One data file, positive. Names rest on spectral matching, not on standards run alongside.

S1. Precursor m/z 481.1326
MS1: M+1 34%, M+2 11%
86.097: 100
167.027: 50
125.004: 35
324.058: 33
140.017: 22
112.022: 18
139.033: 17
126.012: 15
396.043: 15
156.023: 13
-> Fragments: 324.058 C12H14N5O2S2+, 167.027 C7H7N2OS+, 140.017 C6H6NOS+, 139.033 C6H7N2S+, 112.022 C5H6NS+, 86.097 C5H12N+. The ion is C19H25N6O5S2+. Likely class: Lactams. Confidence 1.00. Elutes at 3.8 min. CE 35.
Chance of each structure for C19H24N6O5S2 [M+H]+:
- CON=C(C(=O)NC1C(=O)N2C(C(=O)[O-])C(C[N+]3(C)CCCC3)=CSC12)c1csc(N)n1: 0.30
- other: 0.70

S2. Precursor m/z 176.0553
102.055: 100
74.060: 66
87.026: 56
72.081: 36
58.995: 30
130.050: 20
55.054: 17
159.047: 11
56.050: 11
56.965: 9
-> Fragment formulas: 130.050 C5H8NO3+, 102.055 C4H8NO2+, 74.060 C3H8NO+, 56.050 C3H6N+, 55.054 C4H7+. C6H10NO5+; most likely C6H9NO5 as [M+H]+. No structure assigned. Likely class: Carboxylic acids and derivatives. Confidence 0.94. Elutes at 3.7 min. CE 35.

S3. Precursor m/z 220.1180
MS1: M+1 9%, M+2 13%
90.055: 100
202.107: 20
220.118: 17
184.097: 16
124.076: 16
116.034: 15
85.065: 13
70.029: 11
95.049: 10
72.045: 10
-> Assigned ions: 202.107 C9H16NO4+, 90.055 C3H8NO2+. Level 2: pantothenic acid | C9H17NO5 | [M+H]+ | CC(C)(CO)C(O)C(=O)NCCC(=O)O. Elutes at 3.7 min. CE 35.

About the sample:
Mass spectrometer: Thermo Orbitrap ID-X tribrid
Run type: pooled QC
Run details: material: Blood (plasma); chromatography: Reversed phase; Thermo Accucore C18 (100 2.1mm, 2.6um)
Study: Metabolomics of COVID patients
